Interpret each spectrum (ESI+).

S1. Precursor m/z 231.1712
m/z 56.966;0.122 57.071;0.044[C4H9+] 72.081;1.000[C4H10N+] 73.085;0.047 74.061;0.074[C3H8NO+] 84.082;0.080[C5H10N+] 86.096;0.870[C5H12N+] 95.086;0.058[C7H11+] 131.087;0.042 132.103;0.076 149.098;0.092 151.113;0.044 204.139;0.500 218.118;0.281.
Call: C11H23N2O3+; most likely C11H22N2O3 as [M+H]+. No structure assigned. (p = 0.98). Observed at 156 s.

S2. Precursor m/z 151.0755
m/z 56.050;0.224 67.055;0.195[C5H7+ (C4H4O2 lost)] 79.055;0.231[C6H7+ (C3H4O2 lost)] 81.071;0.219[C6H9+ (C3H2O2 lost)] 91.055;0.157[C7H7+ (C2H4O2 lost)] 93.071;0.167[C7H9+ (C2H2O2 lost)] 95.086;0.248[C7H11+ (C2O2 lost)] 105.070;0.285[C8H9+ (CH2O2 lost)] 107.049;0.540[C7H7O+ (C2H4O lost)] 107.087;0.240[C8H11+ (CO2 lost)] 110.061;0.223 123.081;1.000[C8H11O+ (CO lost)] 124.077;0.148 151.076;0.227[C9H11O2+ precursor].
Call: Composition C9H11O2+; not identified further. (p = 1.00). Observed at 156 s.

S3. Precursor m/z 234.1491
m/z 188.107;0.077[C12H14NO+ (C2H6O lost)] 201.115;0.770[C13H15NO+•] 202.118;0.145 216.138;1.000[C14H18NO+ (H2O lost)] 217.142;0.212 234.148;0.090[C14H20NO2+ precursor].
Call: Composition C14H20NO2+; not identified further. (p = 1.00). Observed at 158 s.

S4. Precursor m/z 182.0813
m/z 113.964;0.155 131.974;0.098 136.076;0.859[C8H10NO+ (CH2O2 lost)] 137.079;0.087 159.969;0.040 164.070;1.000[C9H10NO2+ (H2O lost)] 165.074;0.118.
Call: C9H12NO3+; most likely C9H11NO3 as [M+H]+. No structure assigned. (p = 0.90). Observed at 159 s.

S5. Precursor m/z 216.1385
m/z 72.081;0.045[C4H10N+] 173.083;0.062 188.107;0.106[C12H14NO+ (C2H4 lost)] 201.115;0.910[C13H15NO+•] 202.119;0.165 216.138;1.000[C14H18NO+ precursor].
Call: C14H18NO+; most likely C14H17NO as [M+H]+. No structure assigned. (p = 0.90). Observed at 160 s.
Ranked candidates for C14H17NO [M+H]+: 6-methoxy-4a-methyl-1,2,3,4-tetrahydrocarbazole, COc1ccc2c(c1)C1(C)CCCCC1=N2 (0.06); 7-methoxy-9-methyl-1,2,3,4-tetrahydrocarbazole, COc1ccc2c3c(n(C)c2c1)CCCC3 (0.05); 8-methoxy-5-methyl-2,3,4,9-tetrahydro-1H-carbazole, COc1ccc(C)c2c3c([nH]c12)CCCC3 (0.05); COc1cc2c3c(c1)c(C)c(C)n3CCC2 (0.04); 8-methoxy-9-methyl-1,2,3,4-tetrahydrocarbazole, COc1cccc2c3c(n(C)c12)CCCC3 (0.04); none of these (0.76)

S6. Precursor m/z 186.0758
m/z 55.935;0.163 70.065;0.103[C4H8N+] 83.086;0.121[C6H11+] 84.044;0.368[C4H6NO+] 88.022;0.413 98.060;0.102[C5H8NO+ (C3H4O3 lost)] 105.935;0.128 123.947;0.138 126.055;1.000[C6H8NO2+ (C2H4O2 lost)] 128.951;0.110 144.066;0.228[C6H10NO3+ (C2H2O lost)] 163.940;0.216 181.951;0.154 186.077;0.117[C8H12NO4+ precursor].
Call: Composition C8H12NO4+; not identified further. (p = 0.95). Observed at 161 s.

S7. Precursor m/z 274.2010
m/z 57.070;0.136[C4H9+] 71.086;0.154[C5H11+] 84.044;0.071[C4H6NO+] 102.055;0.389[C4H8NO2+] 116.071;0.656[C5H10NO2+] 117.074;0.039 162.076;0.126[C6H12NO4+] 214.180;0.819[C12H24NO2+ (C2H4O2 lost)] 215.183;0.133 274.201;1.000[C14H28NO4+ precursor].
Call: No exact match. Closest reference: a known compound, CCCCCCCCNC(CC(=O)O)C(=O)O ([M+H]+ 246.1700), shifted by +28.0313 (+C2H4). So [M+H]+ of C14H27NO4. The link is tentative. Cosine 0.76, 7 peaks. Observed at 165 s.

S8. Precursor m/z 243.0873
m/z 172.087;0.172[C10H10N3+ (C2HNO2 lost)] 173.090;0.021 174.103;0.009 190.098;0.009 198.066;0.020[C11H8N3O+ (CH3NO lost)] 200.082;0.039[C11H10N3O+ (HNCO lost)] 216.077;0.152[C11H10N3O2+ (HCN lost)] 217.080;0.024 218.093;0.010 243.087;1.000[C12H11N4O2+ precursor].
Call: [M+H]+, C12H10N4O2, Cc1cc2nc3[nH]c(=O)[nH]c(=O)c3nc2cc1C, lumichrome [level 2]. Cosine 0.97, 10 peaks. Observed at 168 s.

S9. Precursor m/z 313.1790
m/z 95.085;0.098[C7H11+] 133.101;0.078[C10H13+] 143.085;0.123[C11H11+] 145.101;0.096[C11H13+] 161.096;0.093[C11H13O+] 173.096;0.516[C12H13O+] 187.112;0.083[C13H15O+] 197.096;0.099[C14H13O+] 199.112;0.080[C14H15O+] 211.112;0.210[C15H15O+] 249.164;0.093[C19H21+ (CH2O2 + H2O lost)] 267.174;1.000[C19H23O+ (CH2O2 lost)] 268.177;0.240 313.180;0.166[C20H25O3+ precursor].
Call: Composition C20H25O3+; not identified further. (p = 1.00). Observed at 168 s.

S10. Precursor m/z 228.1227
m/z 114.055;0.255[C5H8NO2+] 126.055;0.174[C6H8NO2+] 182.118;1.000[C10H16NO2+ (CH2O2 lost)] 183.121;0.147.
Call: C11H18NO4+; most likely C11H17NO4 as [M+H]+. No structure assigned. Likely class: Carboxylic acids and derivatives. (p = 0.99). Observed at 168 s.
Ranked candidates for C11H17NO4 [M+H]+: 2-(2,6-dioxopiperidin-1-yl)-4-methylpentanoic acid, CC(C)CC(C(=O)O)N1C(=O)CCCC1=O (0.15); 2-(2,6-dioxopiperidin-1-yl)-3-methylpentanoic acid, CCC(C)C(C(=O)O)N1C(=O)CCCC1=O (0.14); 2-(2,6-dioxopiperidin-1-yl)hexanoic acid, CCCCC(C(=O)O)N1C(=O)CCCC1=O (0.08); none of these (0.63)

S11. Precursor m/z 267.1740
m/z 59.050;0.078[C3H7O+] 95.085;0.107[C7H11+] 133.101;0.107[C10H13+] 143.086;0.291[C11H11+] 161.096;0.075[C11H13O+] 173.096;0.320[C12H13O+ (C7H10 lost)] 187.112;0.156[C13H15O+ (C6H8 lost)] 197.096;0.114[C14H13O+ (C5H10 lost)] 199.112;0.096[C14H15O+ (C5H8 lost)] 209.133;0.168[C16H17+ (C3H6O lost)] 210.139;0.075 211.112;0.192[C15H15O+ (C4H8 lost)] 225.127;0.091[C16H17O+ (C3H6 lost)] 267.174;1.000[C19H23O+ precursor].
Call: Composition C19H23O+; not identified further. (p = 0.99). Observed at 168 s.

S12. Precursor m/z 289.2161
m/z 81.070;0.986[C6H9+] 93.070;0.349[C7H9+] 95.086;0.504[C7H11+] 105.070;0.308[C8H9+] 107.086;0.454[C8H11+] 135.117;0.547[C10H15+] 145.101;0.361[C11H13+] 147.117;0.423[C11H15+] 159.117;0.465[C12H15+] 227.143;0.852 245.153;0.653 253.195;1.000[C19H25+ (2 H2O lost)] 271.205;0.875[C19H27O+ (H2O lost)] 289.220;0.653.
Call: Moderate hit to Dehydroepiandrosterone, CC12CCC3C(CC=C4CC(O)CCC43C)C1CCC2=O; C19H28O2 as [M+H]+. The formula is firmer than the structure. Ambiguous: androstanedione (CC12CCC3C(CCC4CC(=O)CCC43C)C1CCC2=O) fits too. Observed at 170 s.

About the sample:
Species: Mus musculus
MS platform: Q-Exactive
Study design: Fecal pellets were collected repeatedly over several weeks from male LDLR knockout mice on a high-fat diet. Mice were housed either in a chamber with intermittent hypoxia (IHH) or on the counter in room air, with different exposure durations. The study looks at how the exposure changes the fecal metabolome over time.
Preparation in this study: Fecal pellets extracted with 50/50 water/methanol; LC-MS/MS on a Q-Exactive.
Genotype: LDLR knockout
Extract: 50/50 water/methanol
Setting: In chamber
Treatment: intermittent hypoxia (IHH)
Latitude and longitude as deposited: 32.84 N, 117.26 W
Dose: 8 weeks
Time: collection 14
Medium: high-fat diet
Cage: 2
Material: feces
Title: Mouse Fecal Metabolites
Tags: Mouse, Fecal, Feces
Accession: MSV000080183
